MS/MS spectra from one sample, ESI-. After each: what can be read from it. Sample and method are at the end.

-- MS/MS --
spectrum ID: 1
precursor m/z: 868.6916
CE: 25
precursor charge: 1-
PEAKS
89.0237 : 69
101.0238 : 62 (C4H5O3-)
113.0237 : 35
119.0345 : 52 (C4H7O4-)
228.1378 : 23
437.4592 : 25
660.6341 : 100 (C43H82NO3-)
822.6824 : 83
Call: Composition C50H94NO10-; not identified further. Confidence 0.99. Observed at 13.5 min.

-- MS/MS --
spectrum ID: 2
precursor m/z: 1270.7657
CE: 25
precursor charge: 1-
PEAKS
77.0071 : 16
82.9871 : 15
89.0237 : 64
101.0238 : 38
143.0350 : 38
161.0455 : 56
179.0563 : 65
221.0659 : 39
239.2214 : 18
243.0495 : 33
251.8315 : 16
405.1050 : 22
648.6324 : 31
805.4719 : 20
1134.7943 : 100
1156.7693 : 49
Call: No annotation. Observed at 13.5 min.

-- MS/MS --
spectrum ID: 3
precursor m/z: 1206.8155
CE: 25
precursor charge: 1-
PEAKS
89.0235 : 65
89.0638 : 10
101.0238 : 44 (C4H5O3-)
113.0240 : 34 (C5H5O3-)
119.0348 : 18 (C4H7O4-)
143.0348 : 47 (C6H7O4-)
161.0452 : 53 (C6H9O5-)
179.0562 : 100 (C6H11O6-)
221.0665 : 40 (C8H13O7-)
263.0785 : 16 (C10H15O8-)
327.6923 : 12
836.7008 : 37 (C50H94NO8-)
968.0291 : 16
1160.7999 : 54
Call: Composition C63H116NO20-; not identified further. Class: Sphingolipids. Confidence 0.97. Observed at 13.5 min.

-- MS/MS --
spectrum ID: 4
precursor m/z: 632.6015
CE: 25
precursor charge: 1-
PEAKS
223.2069 : 9 (C15H27O-)
237.2236 : 11 (C16H29O-)
249.2237 : 7 (C17H29O-)
263.2393 : 8 (C18H31O-)
267.2332 : 3 (C17H31O2-)
333.3197 : 8
347.3341 : 6 (C24H43O-)
350.3441 : 7 (C23H44NO-)
351.3289 : 5 (C23H43O2-)
364.3597 : 8 (C24H46NO-)
365.3442 : 5 (C24H45O2-)
376.3601 : 34 (C25H46NO-)
390.3757 : 30 (C26H48NO-)
392.3559 : 6 (C25H46NO2-)
406.3723 : 4
584.5758 : 5
600.5755 : 8 (C40H74NO2- loss of CH4O)
602.5913 : 14 (C40H76NO2- loss of CH2O)
632.6014 : 100 (precursor)
Call: Composition C41H78NO3-; not identified further. Class: Sphingolipids. Confidence 1.00. Observed at 13.5 min.

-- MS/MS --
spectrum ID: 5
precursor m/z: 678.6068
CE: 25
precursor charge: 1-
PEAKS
223.2064 : 3
237.2225 : 5 (C16H29O-)
249.2236 : 4
263.2398 : 3
333.3171 : 4
347.3330 : 3
350.3441 : 2
351.3271 : 4
365.3432 : 3
376.3591 : 15 (C25H46NO-)
390.3762 : 10 (C26H48NO-)
392.3552 : 3
584.5786 : 3
600.5771 : 4
602.5892 : 6 (C40H76NO2- loss of C2H4O3)
632.6013 : 100 (C41H78NO3- loss of CH2O2)
Call: Composition C42H80NO5-; not identified further. Class: Sphingolipids. Confidence 1.00. Observed at 13.5 min.

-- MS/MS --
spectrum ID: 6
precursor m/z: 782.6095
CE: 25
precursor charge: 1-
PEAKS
89.0239 : 3
208.2382 : 3
276.0357 : 3
281.2501 : 29 (C18H33O2-)
305.2522 : 3
309.2808 : 32 (C20H37O2-)
335.3002 : 4
337.3127 : 100 (C22H41O2-)
462.3027 : 8
490.3337 : 3
607.8628 : 3
782.6130 : 29 (precursor)
Call: Ion C45H85NO7P-, likely [M-H]- of C45H86NO7P; structure open. Class: Glycerophospholipids. Confidence 0.98. Observed at 13.5 min.

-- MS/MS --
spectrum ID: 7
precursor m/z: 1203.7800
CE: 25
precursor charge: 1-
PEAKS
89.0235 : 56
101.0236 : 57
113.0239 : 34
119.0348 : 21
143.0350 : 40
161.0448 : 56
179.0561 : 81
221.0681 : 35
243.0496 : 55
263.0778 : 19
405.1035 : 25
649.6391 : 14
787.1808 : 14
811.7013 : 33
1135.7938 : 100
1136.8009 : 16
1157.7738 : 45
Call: Unassigned. Observed at 13.5 min.

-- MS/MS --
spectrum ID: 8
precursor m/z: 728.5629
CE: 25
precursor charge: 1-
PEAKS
89.0234 : 10
217.8179 : 5
267.2323 : 4
281.2491 : 100 (C18H33O2-)
281.2822 : 6
309.2800 : 12 (C20H37O2-)
331.8184 : 4
396.4537 : 4
400.1566 : 4
464.3150 : 10 (C23H47NO6P-)
682.6256 : 5
728.5688 : 18 (precursor)
Call: Ion C41H79NO7P-, likely [M-H]- of C41H80NO7P; structure open. Confidence 0.96. Observed at 13.6 min.

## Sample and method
Sample origin: Homo sapiens
Acquired on: ABI Sciex 6600 TripleTOF
Study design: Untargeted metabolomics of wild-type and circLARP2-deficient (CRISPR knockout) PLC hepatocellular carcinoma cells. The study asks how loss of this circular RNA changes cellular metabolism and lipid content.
Genotype: wild type
Material: Cultured cells
Strain: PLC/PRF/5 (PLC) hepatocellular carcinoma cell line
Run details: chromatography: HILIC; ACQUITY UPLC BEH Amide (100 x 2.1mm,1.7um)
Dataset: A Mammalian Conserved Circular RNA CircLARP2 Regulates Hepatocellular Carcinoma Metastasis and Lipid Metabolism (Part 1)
